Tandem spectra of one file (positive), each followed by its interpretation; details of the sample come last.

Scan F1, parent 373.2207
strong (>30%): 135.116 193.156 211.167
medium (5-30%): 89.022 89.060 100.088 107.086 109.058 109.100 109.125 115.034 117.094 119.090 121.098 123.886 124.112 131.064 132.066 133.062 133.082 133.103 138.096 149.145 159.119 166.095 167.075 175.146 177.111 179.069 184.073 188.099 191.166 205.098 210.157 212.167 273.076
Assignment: Assigned ions: 211.167 C13H23O2+, 135.116 C10H15+. Likely formula C19H32O7 ([M+H]+, ion C19H33O7+). Likely class: Fatty Acyls. Eluted at 3.2 min.

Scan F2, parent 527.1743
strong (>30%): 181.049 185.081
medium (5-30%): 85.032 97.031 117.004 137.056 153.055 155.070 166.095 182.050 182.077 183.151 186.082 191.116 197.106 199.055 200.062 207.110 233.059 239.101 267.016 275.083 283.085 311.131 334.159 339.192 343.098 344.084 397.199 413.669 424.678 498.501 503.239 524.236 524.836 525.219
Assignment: Fragment formulas: 311.131 C12H23O9+, 233.059 C16H9O2+, 185.081 C9H13O4+, 181.049 C9H9O4+, 155.070 C8H11O3+, 153.055 C8H9O3+. Ion formula C24H31O13+; adduct and structure open. Eluted at 3.4 min.

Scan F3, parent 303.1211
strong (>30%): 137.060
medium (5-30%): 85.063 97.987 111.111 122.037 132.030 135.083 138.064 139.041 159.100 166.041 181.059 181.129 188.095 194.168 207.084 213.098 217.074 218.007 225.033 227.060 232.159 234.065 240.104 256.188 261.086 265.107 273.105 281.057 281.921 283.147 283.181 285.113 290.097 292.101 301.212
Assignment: Main product ions: 265.107 C14H17O5+, 137.060 C8H9O2+. Ion formula C17H19O5+; adduct and structure open. Eluted at 3.6 min.

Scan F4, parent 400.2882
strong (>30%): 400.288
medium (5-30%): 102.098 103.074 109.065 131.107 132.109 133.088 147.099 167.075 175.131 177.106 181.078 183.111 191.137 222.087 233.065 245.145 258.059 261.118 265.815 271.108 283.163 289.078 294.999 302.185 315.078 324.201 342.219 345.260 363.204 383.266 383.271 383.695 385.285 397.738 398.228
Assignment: Not annotated. Eluted at 3.8 min.

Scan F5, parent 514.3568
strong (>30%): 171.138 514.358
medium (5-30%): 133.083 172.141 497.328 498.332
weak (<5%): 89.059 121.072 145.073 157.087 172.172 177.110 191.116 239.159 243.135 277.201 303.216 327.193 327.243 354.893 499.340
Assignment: Assigned ions: 497.328 C24H49O10+, 171.138 C10H19O2+. Likely formula C24H48O10 ([M+NH4]+, ion C24H52NO10+). Likely class: Fatty Acyls. Eluted at 5.1 min.
Ranked candidates for C24H48O10 [M+NH4]+: CCCCCCCC(=O)OCCOCCOCCOCCOCCOCCOCCOCCO 0.42; CCCCC(CC)C(=O)OCCOCCOCCOCCOCCOCCOCCOCCO 0.23; other 0.35

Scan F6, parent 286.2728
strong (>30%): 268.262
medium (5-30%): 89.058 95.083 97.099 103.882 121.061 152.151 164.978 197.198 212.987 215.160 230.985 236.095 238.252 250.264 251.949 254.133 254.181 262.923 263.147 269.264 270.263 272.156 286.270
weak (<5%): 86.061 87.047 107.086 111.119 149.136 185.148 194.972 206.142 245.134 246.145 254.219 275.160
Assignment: Ion formula C17H36NO2+; adduct and structure open. Eluted at 5.3 min.

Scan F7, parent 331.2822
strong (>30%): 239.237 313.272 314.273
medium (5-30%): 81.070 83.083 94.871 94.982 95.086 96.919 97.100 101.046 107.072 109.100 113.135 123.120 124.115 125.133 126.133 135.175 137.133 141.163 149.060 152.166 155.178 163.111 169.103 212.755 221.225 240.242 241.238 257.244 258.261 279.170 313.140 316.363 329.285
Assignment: Assigned ions: 313.272 C19H37O3+, 239.237 C16H31O+. Ion formula C19H39O4+; adduct and structure open. Eluted at 7.3 min.

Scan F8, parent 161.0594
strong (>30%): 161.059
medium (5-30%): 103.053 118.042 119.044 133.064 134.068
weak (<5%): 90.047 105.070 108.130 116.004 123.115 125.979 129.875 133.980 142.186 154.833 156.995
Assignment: Ion formula C10H9O2+; adduct and structure open. This ion alone may not settle the call. Eluted at 7.4 min.

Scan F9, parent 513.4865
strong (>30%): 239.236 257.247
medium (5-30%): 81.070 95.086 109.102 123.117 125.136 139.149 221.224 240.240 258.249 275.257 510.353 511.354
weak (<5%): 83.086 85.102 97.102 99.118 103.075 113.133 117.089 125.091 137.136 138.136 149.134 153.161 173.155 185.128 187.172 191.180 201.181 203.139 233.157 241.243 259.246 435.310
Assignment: Fragment formulas: 257.247 C16H33O2+, 239.236 C16H31O+, 95.086 C7H11+. Ion formula C32H65O4+; adduct and structure open. Likely class: Fatty Acyls. Eluted at 7.8 min.

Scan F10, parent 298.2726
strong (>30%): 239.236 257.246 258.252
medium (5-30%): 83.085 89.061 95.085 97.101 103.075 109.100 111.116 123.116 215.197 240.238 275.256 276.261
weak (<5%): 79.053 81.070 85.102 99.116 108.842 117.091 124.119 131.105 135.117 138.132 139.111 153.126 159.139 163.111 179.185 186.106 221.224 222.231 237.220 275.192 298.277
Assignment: Peaks explained: 257.246 C16H33O2+, 239.236 C16H31O+, 109.100 C8H13+, 103.075 C5H11O2+. Ion formula C18H36NO2+; adduct and structure open. Eluted at 7.8 min.

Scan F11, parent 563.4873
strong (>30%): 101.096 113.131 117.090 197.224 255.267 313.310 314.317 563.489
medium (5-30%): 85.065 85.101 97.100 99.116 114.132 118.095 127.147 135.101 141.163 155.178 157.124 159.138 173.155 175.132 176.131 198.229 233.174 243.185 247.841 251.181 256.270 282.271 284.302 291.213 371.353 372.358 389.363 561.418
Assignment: Fragments: 313.310 C20H41O2+, 255.267 C17H35O+, 117.090 C6H13O2+, 101.096 C6H13O+. Likely formula C32H66O7 ([M+H]+, ion C32H67O7+). Likely class: Organooxygen compounds. Eluted at 9.1 min.
Ranked candidates for C32H66O7 [M+H]+: CCCCCCCCCCCCCCOCC(C)OCC(C)OCC(C)OCC(C)OCC(C)OCC(C)O (in silico) 0.19; other 0.81

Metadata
Sample origin: Homo sapiens
Acquired on: maXis
Sample metadata: method: C18 reverse phase, ESI positive, maXis Impact HD; extract: ethanol-water (1:1); clinical group: healthy; material: skin swab, ring finger
Title: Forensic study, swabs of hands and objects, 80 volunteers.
Keywords: Forensic, Objects, Human habitat, Hands, Skin, Swab
Repository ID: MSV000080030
